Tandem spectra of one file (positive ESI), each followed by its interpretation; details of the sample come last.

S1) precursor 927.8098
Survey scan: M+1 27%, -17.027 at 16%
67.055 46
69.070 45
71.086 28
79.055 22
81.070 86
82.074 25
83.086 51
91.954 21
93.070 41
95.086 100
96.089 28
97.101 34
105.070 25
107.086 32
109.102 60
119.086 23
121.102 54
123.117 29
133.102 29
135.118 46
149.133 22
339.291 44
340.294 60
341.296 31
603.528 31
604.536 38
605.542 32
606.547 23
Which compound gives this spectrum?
Ion formula C58H107N2O6+; adduct and structure open. This ion alone may not settle the call. (p = 0.95). RT 1240 s. Energy setting: 27.5.
Peak formulas, by exact mass: 67.055 C5H7+ | 69.070 C5H9+ | 71.086 C5H11+ | 79.055 C6H7+ | 81.070 C6H9+ | 83.086 C6H11+ | 93.070 C7H9+ | 95.086 C7H11+ | 97.101 C7H13+ | 105.070 C8H9+ | 107.086 C8H11+ | 109.102 C8H13+ | 119.086 C9H11+ | 121.102 C9H13+ | 123.117 C9H15+ | 133.102 C10H13+ | 135.118 C10H15+ | 149.133 C11H17+ | 339.291 C21H39O3+ | 341.296 C23H37N2+ | 603.528 C34H71N2O6+ | 604.536 C38H70NO4+ | 606.547 C38H72NO4+

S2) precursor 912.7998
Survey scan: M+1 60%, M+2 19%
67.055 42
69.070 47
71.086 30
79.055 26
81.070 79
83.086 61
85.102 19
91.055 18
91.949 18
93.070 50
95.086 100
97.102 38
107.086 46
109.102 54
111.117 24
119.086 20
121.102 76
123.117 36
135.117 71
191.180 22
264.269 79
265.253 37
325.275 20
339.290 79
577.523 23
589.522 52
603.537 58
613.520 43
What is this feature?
Ion formula C58H106NO6+; adduct and structure open. Class: Glycerolipids. (p = 0.96). RT 1246 s. Energy setting: 27.5.
Peak formulas, by exact mass: 67.055 C5H7+ | 69.070 C5H9+ | 71.086 C5H11+ | 79.055 C6H7+ | 81.070 C6H9+ | 83.086 C6H11+ | 85.102 C6H13+ | 91.055 C7H7+ | 93.070 C7H9+ | 95.086 C7H11+ | 97.102 C7H13+ | 107.086 C8H11+ | 109.102 C8H13+ | 111.117 C8H15+ | 119.086 C9H11+ | 121.102 C9H13+ | 123.117 C9H15+ | 135.117 C10H15+ | 191.180 C14H23+ | 264.269 C18H34N+ | 265.253 C18H33O+ | 325.275 C20H37O3+ | 339.290 C21H39O3+ | 577.523 C37H69O4+ | 589.522 C38H69O4+ | 603.537 C39H71O4+ | 613.520 C40H69O4+

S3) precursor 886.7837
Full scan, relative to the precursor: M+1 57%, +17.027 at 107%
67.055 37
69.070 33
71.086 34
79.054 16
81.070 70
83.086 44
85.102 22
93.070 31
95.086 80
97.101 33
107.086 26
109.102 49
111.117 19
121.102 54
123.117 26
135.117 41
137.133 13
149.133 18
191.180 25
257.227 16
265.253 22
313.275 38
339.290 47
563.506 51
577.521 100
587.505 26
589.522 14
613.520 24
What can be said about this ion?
triacylglycerol; TG 53:4; C56H100O6; [M+NH4]+. RT 1243 s. Energy setting: 27.5.
Peak formulas, by exact mass: 67.055 C5H7+ | 69.070 C5H9+ | 71.086 C5H11+ | 79.054 C6H7+ | 81.070 C6H9+ | 83.086 C6H11+ | 85.102 C6H13+ | 93.070 C7H9+ | 95.086 C7H11+ | 97.101 C7H13+ | 107.086 C8H11+ | 109.102 C8H13+ | 111.117 C8H15+ | 121.102 C9H13+ | 123.117 C9H15+ | 135.117 C10H15+ | 137.133 C10H17+ | 149.133 C11H17+ | 191.180 C14H23+ | 257.227 C19H29+ | 265.253 C18H33O+ | 313.275 C19H37O3+ | 339.290 C21H39O3+ | 563.506 C36H67O4+ | 577.521 C37H69O4+ | 587.505 C38H67O4+ | 589.522 C38H69O4+ | 613.520 C40H69O4+

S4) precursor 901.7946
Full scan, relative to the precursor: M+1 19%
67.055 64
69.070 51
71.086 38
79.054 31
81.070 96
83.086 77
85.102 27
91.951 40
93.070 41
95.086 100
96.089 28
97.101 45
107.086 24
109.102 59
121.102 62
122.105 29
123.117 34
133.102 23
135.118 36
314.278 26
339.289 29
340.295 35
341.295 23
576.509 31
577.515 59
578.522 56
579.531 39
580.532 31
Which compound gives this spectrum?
Ion formula C56H105N2O6+; adduct and structure open. This ion alone may not settle the call. (p = 0.98). RT 1235 s. Energy setting: 27.5.
Peak formulas, by exact mass: 67.055 C5H7+ | 69.070 C5H9+ | 71.086 C5H11+ | 79.054 C6H7+ | 81.070 C6H9+ | 83.086 C6H11+ | 85.102 C6H13+ | 93.070 C7H9+ | 95.086 C7H11+ | 97.101 C7H13+ | 107.086 C8H11+ | 109.102 C8H13+ | 121.102 C9H13+ | 123.117 C9H15+ | 133.102 C10H13+ | 135.118 C10H15+ | 339.289 C21H39O3+ | 341.295 C23H37N2+ | 577.515 C32H69N2O6+ | 579.531 C37H71O4+ | 580.532 C36H70NO4+

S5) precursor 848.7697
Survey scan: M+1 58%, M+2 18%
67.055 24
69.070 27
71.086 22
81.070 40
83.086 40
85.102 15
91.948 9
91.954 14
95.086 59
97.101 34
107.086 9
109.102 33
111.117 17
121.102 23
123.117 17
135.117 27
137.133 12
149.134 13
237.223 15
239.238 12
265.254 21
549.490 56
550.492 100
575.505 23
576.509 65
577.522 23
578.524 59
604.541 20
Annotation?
triacylglycerol; TG 50:2; C53H98O6; [M+NH4]+. RT 1243 s. Energy setting: 27.5.
Peak formulas, by exact mass: 67.055 C5H7+ | 69.070 C5H9+ | 71.086 C5H11+ | 81.070 C6H9+ | 83.086 C6H11+ | 85.102 C6H13+ | 95.086 C7H11+ | 97.101 C7H13+ | 107.086 C8H11+ | 109.102 C8H13+ | 111.117 C8H15+ | 121.102 C9H13+ | 123.117 C9H15+ | 135.117 C10H15+ | 137.133 C10H17+ | 149.134 C11H17+ | 237.223 C16H29O+ | 239.238 C16H31O+ | 265.254 C18H33O+ | 549.490 C35H65O4+ | 575.505 C37H67O4+ | 577.522 C37H69O4+

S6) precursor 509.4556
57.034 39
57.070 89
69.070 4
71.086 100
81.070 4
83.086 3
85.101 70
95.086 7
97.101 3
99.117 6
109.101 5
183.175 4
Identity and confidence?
Ion formula probably C32H61O4+. RT 1233 s. Energy setting: 27.5.
Peak formulas, by exact mass: 57.034 C3H5O+ | 57.070 C4H9+ | 69.070 C5H9+ | 71.086 C5H11+ | 81.070 C6H9+ | 85.101 C6H13+ | 95.086 C7H11+ | 99.117 C7H15+ | 109.101 C8H13+

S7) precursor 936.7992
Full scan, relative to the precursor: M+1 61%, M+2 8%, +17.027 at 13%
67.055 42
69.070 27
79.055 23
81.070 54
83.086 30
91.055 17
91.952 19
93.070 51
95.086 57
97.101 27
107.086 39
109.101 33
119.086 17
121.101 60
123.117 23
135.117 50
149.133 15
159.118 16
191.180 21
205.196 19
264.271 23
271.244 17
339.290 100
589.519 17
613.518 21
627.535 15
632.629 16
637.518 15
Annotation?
Ion formula C60H106NO6+; adduct and structure open. Class: Glycerolipids. (p = 0.99). RT 1235 s. Energy setting: 27.5.
Peak formulas, by exact mass: 67.055 C5H7+ | 69.070 C5H9+ | 79.055 C6H7+ | 81.070 C6H9+ | 83.086 C6H11+ | 91.055 C7H7+ | 93.070 C7H9+ | 95.086 C7H11+ | 97.101 C7H13+ | 107.086 C8H11+ | 109.101 C8H13+ | 119.086 C9H11+ | 121.101 C9H13+ | 123.117 C9H15+ | 135.117 C10H15+ | 149.133 C11H17+ | 159.118 C12H15+ | 191.180 C14H23+ | 205.196 C15H25+ | 264.271 C18H34N+ | 271.244 C20H31+ | 339.290 C21H39O3+ | 589.519 C38H69O4+ | 613.518 C40H69O4+ | 627.535 C41H71O4+ | 637.518 C42H69O4+

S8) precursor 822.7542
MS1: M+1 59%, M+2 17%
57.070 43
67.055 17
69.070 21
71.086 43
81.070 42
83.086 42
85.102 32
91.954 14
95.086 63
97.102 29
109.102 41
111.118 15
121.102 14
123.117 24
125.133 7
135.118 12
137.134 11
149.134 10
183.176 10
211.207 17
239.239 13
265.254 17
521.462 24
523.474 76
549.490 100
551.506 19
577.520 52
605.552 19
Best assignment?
Level 3: TG 48:1 | C51H96O6 | [M+NH4]+. Sum composition; the individual chains are not resolved. RT 1250 s. Energy setting: 27.5.
Peak formulas, by exact mass: 57.070 C4H9+ | 67.055 C5H7+ | 69.070 C5H9+ | 71.086 C5H11+ | 81.070 C6H9+ | 83.086 C6H11+ | 85.102 C6H13+ | 95.086 C7H11+ | 97.102 C7H13+ | 109.102 C8H13+ | 111.118 C8H15+ | 121.102 C9H13+ | 123.117 C9H15+ | 125.133 C9H17+ | 135.118 C10H15+ | 137.134 C10H17+ | 149.134 C11H17+ | 183.176 C12H23O+ | 211.207 C14H27O+ | 239.239 C16H31O+ | 265.254 C18H33O+ | 521.462 C33H61O4+ | 523.474 C33H63O4+ | 549.490 C35H65O4+ | 551.506 C35H67O4+ | 577.520 C37H69O4+ | 605.552 C39H73O4+

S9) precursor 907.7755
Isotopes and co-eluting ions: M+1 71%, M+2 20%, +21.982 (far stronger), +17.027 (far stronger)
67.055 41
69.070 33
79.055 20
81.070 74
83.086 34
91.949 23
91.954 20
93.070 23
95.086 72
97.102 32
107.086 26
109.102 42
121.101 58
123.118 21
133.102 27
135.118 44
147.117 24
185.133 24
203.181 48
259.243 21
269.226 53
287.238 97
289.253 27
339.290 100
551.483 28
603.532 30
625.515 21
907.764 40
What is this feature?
Likely formula C59H102O6 ([M+H]+, ion C59H103O6+). Class: Glycerolipids. (p = 0.91). RT 1238 s. Energy setting: 27.5.
Peak formulas, by exact mass: 67.055 C5H7+ | 69.070 C5H9+ | 79.055 C6H7+ | 81.070 C6H9+ | 83.086 C6H11+ | 93.070 C7H9+ | 95.086 C7H11+ | 97.102 C7H13+ | 107.086 C8H11+ | 109.102 C8H13+ | 121.101 C9H13+ | 123.118 C9H15+ | 133.102 C10H13+ | 135.118 C10H15+ | 147.117 C11H15+ | 185.133 C14H17+ | 203.181 C15H23+ | 259.243 C19H31+ | 269.226 C20H29+ | 287.238 C20H31O+ | 289.253 C20H33O+ | 339.290 C21H39O3+ | 551.483 C38H63O2+ | 603.532 C39H71O4+

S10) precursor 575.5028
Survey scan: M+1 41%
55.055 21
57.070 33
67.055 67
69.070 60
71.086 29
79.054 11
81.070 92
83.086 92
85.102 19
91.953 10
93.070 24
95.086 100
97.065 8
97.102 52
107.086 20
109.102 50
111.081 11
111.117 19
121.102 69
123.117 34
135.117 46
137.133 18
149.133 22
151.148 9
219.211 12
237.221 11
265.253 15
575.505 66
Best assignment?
Ion formula C37H67O4+; adduct and structure open. Class: Glycerolipids. (p = 1.00). RT 1235 s. Energy setting: 27.5.
Peak formulas, by exact mass: 55.055 C4H7+ | 57.070 C4H9+ | 67.055 C5H7+ | 69.070 C5H9+ | 71.086 C5H11+ | 79.054 C6H7+ | 81.070 C6H9+ | 83.086 C6H11+ | 85.102 C6H13+ | 93.070 C7H9+ | 95.086 C7H11+ | 97.065 C6H9O+ | 97.102 C7H13+ | 107.086 C8H11+ | 109.102 C8H13+ | 111.081 C7H11O+ | 111.117 C8H15+ | 121.102 C9H13+ | 123.117 C9H15+ | 135.117 C10H15+ | 137.133 C10H17+ | 149.133 C11H17+ | 151.148 C11H19+ | 219.211 C16H27+ | 237.221 C16H29O+ | 265.253 C18H33O+ | 575.505 C37H67O4+ precursor

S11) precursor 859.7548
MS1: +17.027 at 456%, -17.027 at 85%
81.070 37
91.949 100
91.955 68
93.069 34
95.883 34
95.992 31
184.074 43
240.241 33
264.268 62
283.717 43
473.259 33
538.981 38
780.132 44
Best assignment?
Unknown. RT 1230 s. Energy setting: 27.5.

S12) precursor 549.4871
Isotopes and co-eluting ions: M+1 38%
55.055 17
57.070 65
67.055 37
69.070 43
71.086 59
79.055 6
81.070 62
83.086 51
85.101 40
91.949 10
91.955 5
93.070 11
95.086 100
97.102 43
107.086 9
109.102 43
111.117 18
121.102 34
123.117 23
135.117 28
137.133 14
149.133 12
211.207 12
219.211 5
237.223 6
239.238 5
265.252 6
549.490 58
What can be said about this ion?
Ion formula C35H65O4+; adduct and structure open. Class: Glycerolipids. (p = 1.00). RT 1245 s. Energy setting: 27.5.
Peak formulas, by exact mass: 55.055 C4H7+ | 57.070 C4H9+ | 67.055 C5H7+ | 69.070 C5H9+ | 71.086 C5H11+ | 79.055 C6H7+ | 81.070 C6H9+ | 83.086 C6H11+ | 85.101 C6H13+ | 93.070 C7H9+ | 95.086 C7H11+ | 97.102 C7H13+ | 107.086 C8H11+ | 109.102 C8H13+ | 111.117 C8H15+ | 121.102 C9H13+ | 123.117 C9H15+ | 135.117 C10H15+ | 137.133 C10H17+ | 149.133 C11H17+ | 211.207 C14H27O+ | 219.211 C16H27+ | 237.223 C16H29O+ | 239.238 C16H31O+ | 265.252 C18H33O+ | 549.490 C35H65O4+ precursor

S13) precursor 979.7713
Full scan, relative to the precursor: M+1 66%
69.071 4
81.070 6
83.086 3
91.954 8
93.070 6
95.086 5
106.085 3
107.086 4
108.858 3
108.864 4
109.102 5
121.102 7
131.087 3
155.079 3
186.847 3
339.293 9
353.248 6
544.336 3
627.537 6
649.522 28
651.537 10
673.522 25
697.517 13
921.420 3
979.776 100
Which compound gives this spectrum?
Ion formula probably C63H104NaO6+. RT 1235 s. Energy setting: 27.5.
Peak formulas, by exact mass: 69.071 C5H9+ | 81.070 C6H9+ | 83.086 C6H11+ | 93.070 C7H9+ | 95.086 C7H11+ | 107.086 C8H11+ | 109.102 C8H13+ | 121.102 C9H13+ | 131.087 C10H11+ | 339.293 C21H39O3+ | 979.776 C63H104NaO6+ precursor

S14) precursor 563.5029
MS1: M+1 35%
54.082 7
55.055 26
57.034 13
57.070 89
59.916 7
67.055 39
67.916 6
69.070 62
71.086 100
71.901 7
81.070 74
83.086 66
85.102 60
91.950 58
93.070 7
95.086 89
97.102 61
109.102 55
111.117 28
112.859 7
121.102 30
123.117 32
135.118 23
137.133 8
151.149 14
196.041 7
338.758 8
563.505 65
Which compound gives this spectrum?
Likely formula C36H68O5 ([M+H-H2O]+, ion C36H67O4+). Class: Glycerolipids. (p = 0.95). RT 1232 s. Energy setting: 27.5.
Peak formulas, by exact mass: 55.055 C4H7+ | 57.034 C3H5O+ | 57.070 C4H9+ | 67.055 C5H7+ | 69.070 C5H9+ | 71.086 C5H11+ | 81.070 C6H9+ | 83.086 C6H11+ | 85.102 C6H13+ | 93.070 C7H9+ | 95.086 C7H11+ | 97.102 C7H13+ | 109.102 C8H13+ | 111.117 C8H15+ | 121.102 C9H13+ | 123.117 C9H15+ | 135.118 C10H15+ | 137.133 C10H17+ | 151.149 C11H19+ | 563.505 C36H67O4+ precursor

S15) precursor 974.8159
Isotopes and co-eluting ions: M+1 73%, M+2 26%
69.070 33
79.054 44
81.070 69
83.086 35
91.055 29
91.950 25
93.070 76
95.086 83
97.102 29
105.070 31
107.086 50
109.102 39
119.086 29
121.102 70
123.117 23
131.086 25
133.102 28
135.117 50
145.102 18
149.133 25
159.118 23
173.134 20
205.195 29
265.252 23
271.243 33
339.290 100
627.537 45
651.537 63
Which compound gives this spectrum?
Level 3: TG 60:9 | C63H104O6 | [M+NH4]+. RT 1235 s. Energy setting: 27.5.
Peak formulas, by exact mass: 69.070 C5H9+ | 79.054 C6H7+ | 81.070 C6H9+ | 83.086 C6H11+ | 91.055 C7H7+ | 93.070 C7H9+ | 95.086 C7H11+ | 97.102 C7H13+ | 105.070 C8H9+ | 107.086 C8H11+ | 109.102 C8H13+ | 119.086 C9H11+ | 121.102 C9H13+ | 123.117 C9H15+ | 131.086 C10H11+ | 133.102 C10H13+ | 135.117 C10H15+ | 145.102 C11H13+ | 149.133 C11H17+ | 159.118 C12H15+ | 173.134 C13H17+ | 205.195 C15H25+ | 265.252 C18H33O+ | 271.243 C20H31+ | 339.290 C21H39O3+ | 627.537 C41H71O4+ | 651.537 C43H71O4+

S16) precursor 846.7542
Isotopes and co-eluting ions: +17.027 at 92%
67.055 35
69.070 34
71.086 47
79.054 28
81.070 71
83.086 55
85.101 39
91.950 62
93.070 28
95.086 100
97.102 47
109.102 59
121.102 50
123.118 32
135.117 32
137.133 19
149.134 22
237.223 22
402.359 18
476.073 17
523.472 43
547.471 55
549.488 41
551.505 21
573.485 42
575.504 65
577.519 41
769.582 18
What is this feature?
Lipid: TG 50:3 (C53H96O6, [M+NH4]+). RT 1243 s. Energy setting: 27.5.
Peak formulas, by exact mass: 67.055 C5H7+ | 69.070 C5H9+ | 71.086 C5H11+ | 79.054 C6H7+ | 81.070 C6H9+ | 83.086 C6H11+ | 85.101 C6H13+ | 93.070 C7H9+ | 95.086 C7H11+ | 97.102 C7H13+ | 109.102 C8H13+ | 121.102 C9H13+ | 123.118 C9H15+ | 135.117 C10H15+ | 137.133 C10H17+ | 149.134 C11H17+ | 237.223 C16H29O+ | 402.359 C23H48NO4+ | 523.472 C33H63O4+ | 547.471 C35H63O4+ | 549.488 C35H65O4+ | 551.505 C35H67O4+ | 573.485 C37H65O4+ | 575.504 C37H67O4+ | 577.519 C37H69O4+

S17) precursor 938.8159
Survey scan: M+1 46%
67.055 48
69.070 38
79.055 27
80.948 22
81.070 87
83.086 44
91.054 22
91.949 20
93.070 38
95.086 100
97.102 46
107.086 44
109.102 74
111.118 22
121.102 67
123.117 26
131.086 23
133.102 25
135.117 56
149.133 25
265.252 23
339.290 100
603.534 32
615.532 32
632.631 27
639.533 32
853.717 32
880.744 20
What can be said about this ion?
Ion formula C60H108NO6+; adduct and structure open. Class: Glycerolipids. (p = 0.93). RT 1246 s. Energy setting: 27.5.
Peak formulas, by exact mass: 67.055 C5H7+ | 69.070 C5H9+ | 79.055 C6H7+ | 81.070 C6H9+ | 83.086 C6H11+ | 91.054 C7H7+ | 93.070 C7H9+ | 95.086 C7H11+ | 97.102 C7H13+ | 107.086 C8H11+ | 109.102 C8H13+ | 111.118 C8H15+ | 121.102 C9H13+ | 123.117 C9H15+ | 131.086 C10H11+ | 133.102 C10H13+ | 135.117 C10H15+ | 149.133 C11H17+ | 265.252 C18H33O+ | 339.290 C21H39O3+ | 603.534 C39H71O4+ | 615.532 C40H71O4+ | 632.631 C42H82NO2+ | 639.533 C42H71O4+ | 880.744 C56H98NO6+ (C4H10 lost)

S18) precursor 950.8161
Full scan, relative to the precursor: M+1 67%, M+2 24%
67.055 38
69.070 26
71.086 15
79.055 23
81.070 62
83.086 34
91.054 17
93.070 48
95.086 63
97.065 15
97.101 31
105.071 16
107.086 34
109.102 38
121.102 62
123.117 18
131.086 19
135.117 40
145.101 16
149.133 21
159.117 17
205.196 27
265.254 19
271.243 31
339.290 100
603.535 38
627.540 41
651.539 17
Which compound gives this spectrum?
[M+NH4]+ of TG 58:7, C61H104O6 (rule-based lipid annotation). RT 1248 s. Energy setting: 27.5.
Peak formulas, by exact mass: 67.055 C5H7+ | 69.070 C5H9+ | 71.086 C5H11+ | 79.055 C6H7+ | 81.070 C6H9+ | 83.086 C6H11+ | 91.054 C7H7+ | 93.070 C7H9+ | 95.086 C7H11+ | 97.065 C6H9O+ | 97.101 C7H13+ | 105.071 C8H9+ | 107.086 C8H11+ | 109.102 C8H13+ | 121.102 C9H13+ | 123.117 C9H15+ | 131.086 C10H11+ | 135.117 C10H15+ | 145.101 C11H13+ | 149.133 C11H17+ | 159.117 C12H15+ | 205.196 C15H25+ | 265.254 C18H33O+ | 271.243 C20H31+ | 339.290 C21H39O3+ | 603.535 C39H71O4+ | 627.540 C41H71O4+ | 651.539 C43H71O4+

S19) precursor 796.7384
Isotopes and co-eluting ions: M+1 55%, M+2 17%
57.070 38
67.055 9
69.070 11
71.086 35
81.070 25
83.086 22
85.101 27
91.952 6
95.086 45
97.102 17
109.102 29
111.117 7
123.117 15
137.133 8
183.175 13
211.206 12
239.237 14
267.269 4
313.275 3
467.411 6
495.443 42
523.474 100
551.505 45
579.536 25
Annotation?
triacylglycerol; TG 46:0; C49H94O6; [M+NH4]+. RT 1245 s. Energy setting: 27.5.
Peak formulas, by exact mass: 57.070 C4H9+ | 67.055 C5H7+ | 69.070 C5H9+ | 71.086 C5H11+ | 81.070 C6H9+ | 83.086 C6H11+ | 85.101 C6H13+ | 95.086 C7H11+ | 97.102 C7H13+ | 109.102 C8H13+ | 111.117 C8H15+ | 123.117 C9H15+ | 137.133 C10H17+ | 183.175 C12H23O+ | 211.206 C14H27O+ | 239.237 C16H31O+ | 267.269 C18H35O+ | 467.411 C29H55O4+ | 495.443 C31H59O4+ | 523.474 C33H63O4+ | 551.505 C35H67O4+ | 579.536 C37H71O4+

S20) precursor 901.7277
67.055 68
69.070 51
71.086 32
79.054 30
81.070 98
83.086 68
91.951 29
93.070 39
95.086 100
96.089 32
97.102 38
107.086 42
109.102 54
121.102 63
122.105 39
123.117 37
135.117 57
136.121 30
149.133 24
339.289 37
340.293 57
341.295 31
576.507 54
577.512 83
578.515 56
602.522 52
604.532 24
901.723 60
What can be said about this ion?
Ion formula probably C57H98NaO6+. RT 1233 s. Energy setting: 27.5.
Peak formulas, by exact mass: 67.055 C5H7+ | 69.070 C5H9+ | 71.086 C5H11+ | 79.054 C6H7+ | 81.070 C6H9+ | 83.086 C6H11+ | 93.070 C7H9+ | 95.086 C7H11+ | 97.102 C7H13+ | 107.086 C8H11+ | 109.102 C8H13+ | 121.102 C9H13+ | 123.117 C9H15+ | 135.117 C10H15+ | 149.133 C11H17+ | 901.723 C57H98NaO6+ precursor

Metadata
Organism or sample type: Mus musculus
Instrument: Thermo Q Exactive Orbitrap
Sample metadata: medium: linoleic acid-enriched diet; treatment: vehicle; material: blood plasma; diet: LA; chromatography: Reversed phase; Thermo Acclaim C30 (150 x 2.1mm,3um)
Title: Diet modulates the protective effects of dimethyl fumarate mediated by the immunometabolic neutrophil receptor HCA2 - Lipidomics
